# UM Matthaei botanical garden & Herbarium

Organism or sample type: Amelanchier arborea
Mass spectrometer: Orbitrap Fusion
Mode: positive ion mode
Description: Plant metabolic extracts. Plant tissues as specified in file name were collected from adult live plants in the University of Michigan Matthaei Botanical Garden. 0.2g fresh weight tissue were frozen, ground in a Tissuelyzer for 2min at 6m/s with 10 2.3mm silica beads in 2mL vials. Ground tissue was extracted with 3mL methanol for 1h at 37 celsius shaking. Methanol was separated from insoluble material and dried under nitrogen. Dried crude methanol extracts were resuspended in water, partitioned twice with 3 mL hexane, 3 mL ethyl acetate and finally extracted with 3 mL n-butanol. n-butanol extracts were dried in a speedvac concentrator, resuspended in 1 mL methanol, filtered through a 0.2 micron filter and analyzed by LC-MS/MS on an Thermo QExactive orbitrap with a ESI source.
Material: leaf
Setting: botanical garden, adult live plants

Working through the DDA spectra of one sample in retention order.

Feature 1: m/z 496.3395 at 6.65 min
496.3459 (33), 478.3295 (13, C24H49NO6P+ (loss of H2O)), 184.0732 (100, C5H15NO4P+), 104.1073 (81, C5H14NO+), 86.0970 (6, C5H12N+)
Annotation: Level 3: LPC 16:0 | C24H50NO7P | [M+H]+.

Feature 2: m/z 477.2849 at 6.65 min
477.2835 (57, C27H41O7+ (precursor)), 459.2739 (71, C27H39O6+ (loss of H2O)), 403.2487 (22, C24H35O5+ (loss of C3H6O2)), 385.2368 (100, C24H33O4+ (loss of C3H8O3)), 367.2258 (63, C24H31O3+), 357.2423 (16, C23H33O3+), 349.2156 (24, C24H29O2+), 273.1486 (16, C17H21O3+), 233.1541 (17, C15H21O2+), 193.1224 (33, C12H17O2+), 189.1118 (21, C9H17O4+), 147.1166 (20, C11H15+), 125.0960 (26, C8H13O+), 81.0341 (17, C5H5O+)
Annotation: The ion is C27H41O7+. (p = 0.99)

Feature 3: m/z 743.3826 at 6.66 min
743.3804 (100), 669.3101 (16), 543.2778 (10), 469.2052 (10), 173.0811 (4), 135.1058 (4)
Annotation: No annotation.

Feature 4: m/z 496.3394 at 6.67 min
478.3313 (11), 313.2736 (4), 184.0732 (100, C5H15NO4P+), 104.1073 (84, C5H14NO+), 86.0970 (7, C5H12N+)
Annotation: LPC 16:0, C24H50NO7P, [M+H]+; lysophosphatidylcholine by its class-specific fragments.

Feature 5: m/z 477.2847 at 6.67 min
477.2831 (73, C27H41O7+ (precursor)), 459.2734 (66, C27H39O6+ (loss of H2O)), 403.2459 (28), 385.2371 (100, C24H33O4+ (loss of C3H8O3)), 367.2264 (52, C24H31O3+), 349.2152 (18, C24H29O2+), 336.2609 (21), 267.1591 (34, C15H23O4+), 193.1221 (36, C12H17O2+), 189.1121 (18, C9H17O4+), 165.1270 (17, C11H17O+), 147.1167 (28, C11H15+), 125.0962 (21, C8H13O+), 81.0341 (18, C5H5O+)
Annotation: The ion is C27H41O7+. (p = 0.99)

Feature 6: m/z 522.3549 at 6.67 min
522.3550 (31, C26H53NO7P+ (precursor)), 504.3446 (9, C26H51NO6P+ (loss of H2O)), 339.2882 (3), 184.0732 (100, C5H15NO4P+), 104.1073 (84, C5H14NO+), 86.0969 (6, C5H12N+)
Annotation: Lipid: LPC 18:1 (C26H52NO7P, [M+H]+).

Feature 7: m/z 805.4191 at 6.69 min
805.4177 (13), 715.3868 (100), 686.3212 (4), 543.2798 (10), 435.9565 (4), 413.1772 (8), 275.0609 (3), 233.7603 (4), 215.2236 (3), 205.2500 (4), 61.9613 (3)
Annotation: No confident match or formula.

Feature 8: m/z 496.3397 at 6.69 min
496.3432 (23, C24H51NO7P+ (precursor)), 478.3291 (13, C24H49NO6P+ (loss of H2O)), 184.0734 (100, C5H15NO4P+), 104.1074 (84, C5H14NO+), 86.0969 (6, C5H12N+)
Annotation: lysophosphatidylcholine; LPC 16:0; C24H50NO7P; [M+H]+.

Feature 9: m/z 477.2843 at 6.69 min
477.2833 (59, C27H41O7+ (precursor)), 459.2737 (67, C27H39O6+ (loss of H2O)), 403.2487 (22, C24H35O5+ (loss of C3H6O2)), 385.2374 (100, C24H33O4+ (loss of C3H8O3)), 367.2258 (46, C24H31O3+), 349.2171 (24, C24H29O2+), 336.2608 (47), 273.1488 (16, C17H21O3+), 233.1538 (16, C15H21O2+), 227.1276 (13, C12H19O4+), 193.1225 (21, C12H17O2+), 189.1124 (21, C9H17O4+), 147.1165 (14, C11H15+), 107.0857 (13, C8H11+)
Annotation: The ion is C27H41O7+. (p = 0.99)

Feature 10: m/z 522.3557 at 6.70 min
522.3553 (32, C26H53NO7P+ (precursor)), 504.3441 (11, C26H51NO6P+ (loss of H2O)), 339.2890 (4), 184.0733 (100, C5H15NO4P+), 104.1073 (78, C5H14NO+), 86.0969 (6, C5H12N+)
Annotation: Level 3: LPC 18:1 | C26H52NO7P | [M+H]+.

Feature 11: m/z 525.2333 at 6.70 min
333.1695 (26, C19H25O5+), 315.1585 (5, C19H23O4+), 259.0963 (100, C15H15O4+), 215.0701 (22, C13H11O3+), 163.0390 (28, C9H7O3+), 97.0652 (46, C6H9O+)
Annotation: Ion C26H37O11+; neutral C26H36O11, RDBE 9; structure open.

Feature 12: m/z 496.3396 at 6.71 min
496.3445 (34, C24H51NO7P+ (precursor)), 478.3313 (12), 184.0733 (100, C5H15NO4P+), 104.1073 (76, C5H14NO+), 86.0969 (5, C5H12N+)
Annotation: Level 3: LPC 16:0 | C24H50NO7P | [M+H]+.

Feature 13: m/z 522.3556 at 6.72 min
522.3553 (37, C26H53NO7P+ (precursor)), 504.3437 (11, C26H51NO6P+ (loss of H2O)), 184.0733 (100, C5H15NO4P+), 104.1073 (86, C5H14NO+), 86.0969 (6, C5H12N+)
Annotation: [M+H]+ of LPC 18:1, C26H52NO7P (rule-based lipid annotation).

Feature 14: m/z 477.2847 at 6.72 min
477.2850 (70, C27H41O7+ (precursor)), 459.2751 (69, C27H39O6+ (loss of H2O)), 403.2461 (26), 385.2368 (100, C24H33O4+ (loss of C3H8O3)), 367.2262 (46, C24H31O3+), 349.2161 (14, C24H29O2+), 273.1489 (15, C17H21O3+), 267.1591 (16, C15H23O4+), 233.1544 (14, C15H21O2+), 193.1221 (22, C12H17O2+), 189.1121 (21, C9H17O4+), 125.0964 (19, C8H13O+), 97.1015 (14, C7H13+), 81.0341 (14, C5H5O+)
Annotation: The ion is C27H41O7+. (p = 0.99)

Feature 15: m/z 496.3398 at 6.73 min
496.3423 (34, C24H51NO7P+ (precursor)), 478.3299 (9, C24H49NO6P+ (loss of H2O)), 184.0733 (100, C5H15NO4P+), 104.1073 (85, C5H14NO+), 86.0969 (7, C5H12N+)
Annotation: [M+H]+ of LPC 16:0, C24H50NO7P (rule-based lipid annotation).

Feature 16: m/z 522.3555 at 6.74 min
522.3554 (30, C26H53NO7P+ (precursor)), 504.3441 (11, C26H51NO6P+ (loss of H2O)), 184.0732 (100, C5H15NO4P+), 104.1073 (78, C5H14NO+), 86.0970 (7, C5H12N+)
Annotation: lysophosphatidylcholine; LPC 18:1; C26H52NO7P; [M+H]+.

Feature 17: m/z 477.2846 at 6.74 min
477.2831 (72, C27H41O7+ (precursor)), 459.2742 (75, C27H39O6+ (loss of H2O)), 403.2478 (36, C24H35O5+ (loss of C3H6O2)), 385.2368 (100, C24H33O4+ (loss of C3H8O3)), 367.2262 (64, C24H31O3+), 349.2158 (21, C24H29O2+), 273.1491 (17, C17H21O3+), 267.1592 (25, C15H23O4+), 193.1227 (33, C12H17O2+), 189.1120 (23, C9H17O4+), 147.1169 (19, C11H15+), 125.0964 (30, C8H13O+), 97.1014 (16, C7H13+), 81.0341 (22, C5H5O+)
Annotation: The ion is C27H41O7+. (p = 0.99)

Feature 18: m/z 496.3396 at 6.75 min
496.3419 (32, C24H51NO7P+ (precursor)), 478.3312 (11), 184.0732 (100, C5H15NO4P+), 104.1073 (77, C5H14NO+), 86.0969 (5, C5H12N+)
Annotation: Fragments are those of a lysophosphatidylcholine. Mass fits LPC 16:0, C24H50NO7P, as [M+H]+. The spectrum gives chain length, not branching or attachment site.

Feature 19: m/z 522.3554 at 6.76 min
522.3552 (34, C26H53NO7P+ (precursor)), 504.3447 (9, C26H51NO6P+ (loss of H2O)), 184.0732 (100, C5H15NO4P+), 104.1073 (81, C5H14NO+), 86.0970 (7, C5H12N+)
Annotation: [M+H]+ of LPC 18:1, C26H52NO7P (rule-based lipid annotation).

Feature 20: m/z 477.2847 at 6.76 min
477.2844 (75, C27H41O7+ (precursor)), 459.2730 (100, C27H39O6+ (loss of H2O)), 403.2476 (36, C24H35O5+ (loss of C3H6O2)), 385.2365 (90, C24H33O4+ (loss of C3H8O3)), 367.2260 (60, C24H31O3+), 357.2417 (20, C23H33O3+), 267.1587 (45, C15H23O4+), 233.1536 (21, C15H21O2+), 227.1265 (18), 193.1219 (45, C12H17O2+), 189.1119 (24, C9H17O4+), 147.1168 (21, C11H15+), 125.0960 (20, C8H13O+), 81.0342 (20, C5H5O+)
Annotation: The ion is C27H41O7+. (p = 0.99)
